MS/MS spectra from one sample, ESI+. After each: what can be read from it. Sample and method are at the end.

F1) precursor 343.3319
mass 282.279 | rel_int 1.00 | annotation C18H36NO+ loss of C2H7NO
mass 326.306 | rel_int 0.15 | annotation C20H40NO2+ loss of NH3
Assignment: Ion C20H43N2O2+, likely [M+H]+ of C20H42N2O2; structure open. Observed at 9.8 min.

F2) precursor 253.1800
mass 81.070 | rel_int 0.46 | annotation C6H9+
mass 93.070 | rel_int 0.41 | annotation C7H9+
mass 95.049 | rel_int 0.83 | annotation C6H7O+
mass 95.086 | rel_int 0.53 | annotation C7H11+
mass 97.101 | rel_int 0.57 | annotation C7H13+
mass 105.034 | rel_int 0.89
mass 105.070 | rel_int 0.33 | annotation C8H9+
mass 107.086 | rel_int 0.51 | annotation C8H11+
mass 109.101 | rel_int 0.37 | annotation C8H13+
mass 119.086 | rel_int 0.42 | annotation C9H11+
mass 121.101 | rel_int 0.60 | annotation C9H13+
mass 125.096 | rel_int 0.35 | annotation C8H13O+
mass 127.075 | rel_int 1.00 | annotation C7H11O2+
mass 133.101 | rel_int 0.43 | annotation C10H13+
mass 143.107 | rel_int 0.37
mass 147.117 | rel_int 0.39 | annotation C11H15+
mass 159.117 | rel_int 0.33 | annotation C12H15+ loss of C3H10O3
mass 163.076 | rel_int 0.83
mass 175.148 | rel_int 0.41 | annotation C13H19+ loss of C2H6O3
mass 203.180 | rel_int 0.42
mass 217.159 | rel_int 0.47 | annotation C15H21O+ loss of 2 H2O
mass 235.170 | rel_int 0.76 | annotation C15H23O2+ loss of H2O
Assignment: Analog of 1-methyl-4-(6-methylhept-5-en-2-yl)-2,3-dioxabicyclo[2.2.2]oct-5-ene (CC(C)=CCCC(C)C12C=CC(C)(CC1)OO2); mass difference +15.9949, +O. Ion C15H25O3+, neutral C15H24O3. The scaffold is a hypothesis. Observed at 9.3 min.

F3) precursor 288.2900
mass 81.070 | rel_int 0.01 | annotation C6H9+
mass 85.101 | rel_int 0.03 | annotation C6H13+
mass 88.076 | rel_int 0.10
mass 93.070 | rel_int 0.02 | annotation C7H9+
mass 95.086 | rel_int 0.01 | annotation C7H11+
mass 102.091 | rel_int 0.01
mass 106.086 | rel_int 0.24
mass 107.086 | rel_int 0.01 | annotation C8H11+
mass 109.101 | rel_int 0.01 | annotation C8H13+
mass 111.081 | rel_int 0.01 | annotation C7H11O+
mass 113.060 | rel_int 0.02
mass 123.117 | rel_int 0.01 | annotation C9H15+
mass 153.091 | rel_int 0.02
mass 235.170 | rel_int 0.01
mass 247.178 | rel_int 0.02
mass 253.181 | rel_int 0.02
mass 288.290 | rel_int 1.00 | annotation C17H38NO2+ precursor
Assignment: The ion is C17H38NO2+. Observed at 8.6 min.

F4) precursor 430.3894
mass 91.058 | rel_int 0.05
mass 107.086 | rel_int 0.04 | annotation C8H11+
mass 149.096 | rel_int 0.04 | annotation C10H13O+
mass 311.295 | rel_int 1.00 | annotation C20H39O2+
mass 344.977 | rel_int 0.07
mass 430.391 | rel_int 0.22 | annotation C25H52NO4+ precursor
Assignment: The ion is C25H52NO4+. Observed at 10.4 min.

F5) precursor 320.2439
mass 81.070 | rel_int 0.12 | annotation C6H9+
mass 83.086 | rel_int 0.04 | annotation C6H11+
mass 85.065 | rel_int 0.30 | annotation C5H9O+
mass 95.049 | rel_int 0.26 | annotation C6H7O+
mass 95.086 | rel_int 0.14 | annotation C7H11+
mass 99.080 | rel_int 0.07 | annotation C6H11O+
mass 109.101 | rel_int 1.00 | annotation C8H13+
mass 111.044 | rel_int 0.04 | annotation C6H7O2+
mass 113.060 | rel_int 0.57 | annotation C6H9O2+
mass 127.075 | rel_int 0.60 | annotation C7H11O2+
mass 127.112 | rel_int 0.18 | annotation C8H15O+
mass 131.070 | rel_int 0.14 | annotation C6H11O3+
mass 141.091 | rel_int 0.07 | annotation C8H13O2+
mass 145.086 | rel_int 0.18 | annotation C7H13O3+
mass 185.117 | rel_int 0.63
mass 211.169 | rel_int 0.07 | annotation C13H23O2+
mass 221.154 | rel_int 0.21 | annotation C14H21O2+ loss of C2H13NO3
mass 227.164 | rel_int 0.08 | annotation C13H23O3+ loss of C3H11NO2
mass 239.164 | rel_int 0.93 | annotation C14H23O3+ loss of C2H11NO2
mass 253.180 | rel_int 0.06 | annotation C15H25O3+ loss of CH9NO2
mass 257.174 | rel_int 0.06 | annotation C14H25O4+ loss of C2H9NO
mass 271.191 | rel_int 0.07 | annotation C15H27O4+ loss of CH7NO
Assignment: Ion C16H34NO5+, likely [M+NH4]+ of C16H30O5; structure open. Observed at 9.7 min.

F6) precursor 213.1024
mass 81.070 | rel_int 0.05 | annotation C6H9+
mass 93.070 | rel_int 0.06 | annotation C7H9+
mass 94.065 | rel_int 1.00 | annotation C6H8N+ (piece *Nc1ccccc1)
mass 95.049 | rel_int 0.04 | annotation C6H7O+
mass 95.086 | rel_int 0.05
mass 99.081 | rel_int 0.06
mass 107.086 | rel_int 0.05
mass 135.117 | rel_int 0.04
mass 149.133 | rel_int 0.05
mass 167.143 | rel_int 0.04
mass 172.170 | rel_int 0.29
mass 195.138 | rel_int 0.11
mass 213.103 | rel_int 0.38 | annotation C13H13N2O+ precursor
Assignment: [M+H]+ of C13H12N2O: 1,3-Diphenylurea, O=C(Nc1ccccc1)Nc1ccccc1. Likely class: Benzene and substituted derivatives. Observed at 8.5 min.
Chance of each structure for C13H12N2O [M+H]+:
  1,3-Diphenylurea, O=C(Nc1ccccc1)Nc1ccccc1, p=0.99
  none of these, p=0.01

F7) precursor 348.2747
mass 81.070 | rel_int 0.52 | annotation C6H9+
mass 83.086 | rel_int 0.05 | annotation C6H11+
mass 85.065 | rel_int 0.39 | annotation C5H9O+
mass 95.049 | rel_int 0.30 | annotation C6H7O+
mass 95.085 | rel_int 0.51 | annotation C7H11+
mass 111.044 | rel_int 0.04 | annotation C6H7O2+
mass 113.060 | rel_int 0.88 | annotation C6H9O2+
mass 115.075 | rel_int 0.08 | annotation C6H11O2+
mass 127.075 | rel_int 0.62 | annotation C7H11O2+
mass 131.070 | rel_int 0.19 | annotation C6H11O3+
mass 137.132 | rel_int 0.18 | annotation C10H17+
mass 145.086 | rel_int 0.31 | annotation C7H13O3+
mass 155.143 | rel_int 0.08 | annotation C10H19O+
mass 239.201 | rel_int 0.05 | annotation C15H27O2+
mass 249.185 | rel_int 0.24 | annotation C16H25O2+ loss of C2H13NO3
mass 267.196 | rel_int 1.00 | annotation C16H27O3+ loss of C2H11NO2
mass 281.211 | rel_int 0.13 | annotation C17H29O3+ loss of CH9NO2
mass 284.222 | rel_int 0.05 | annotation C16H30NO3+ loss of C2H8O2
Assignment: Ion C18H38NO5+, likely [M+NH4]+ of C18H34O5; structure open. Observed at 10.4 min.

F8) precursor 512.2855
mass 85.065 | rel_int 0.15 | annotation C5H9O+
mass 93.070 | rel_int 0.10 | annotation C7H9+
mass 95.085 | rel_int 0.09 | annotation C7H11+
mass 107.086 | rel_int 0.13 | annotation C8H11+
mass 119.086 | rel_int 0.17 | annotation C9H11+
mass 131.086 | rel_int 0.09 | annotation C10H11+
mass 135.080 | rel_int 0.08 | annotation C9H11O+
mass 145.101 | rel_int 0.14 | annotation C11H13+
mass 149.096 | rel_int 0.15 | annotation C10H13O+
mass 157.101 | rel_int 0.10 | annotation C12H13+
mass 169.101 | rel_int 0.19 | annotation C13H13+
mass 171.117 | rel_int 0.30 | annotation C13H15+
mass 181.101 | rel_int 0.46 | annotation C14H13+
mass 185.096 | rel_int 0.09 | annotation C13H13O+
mass 199.112 | rel_int 0.65 | annotation C14H15O+
mass 217.123 | rel_int 0.19 | annotation C14H17O2+
mass 227.107 | rel_int 1.00 | annotation C15H15O2+
mass 245.117 | rel_int 0.73 | annotation C15H17O3+
mass 263.128 | rel_int 0.10 | annotation C15H19O4+
mass 329.175 | rel_int 0.12
mass 362.210 | rel_int 0.10 | annotation C21H30O5+•
mass 393.191 | rel_int 0.14 | annotation C21H29O7+
Assignment: Ion C26H42NO9+, likely [M+NH4]+ of C26H38O9; structure open. Observed at 10.0 min.

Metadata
Source given for the study: environmental samples
Acquired on: Q Exactive
Study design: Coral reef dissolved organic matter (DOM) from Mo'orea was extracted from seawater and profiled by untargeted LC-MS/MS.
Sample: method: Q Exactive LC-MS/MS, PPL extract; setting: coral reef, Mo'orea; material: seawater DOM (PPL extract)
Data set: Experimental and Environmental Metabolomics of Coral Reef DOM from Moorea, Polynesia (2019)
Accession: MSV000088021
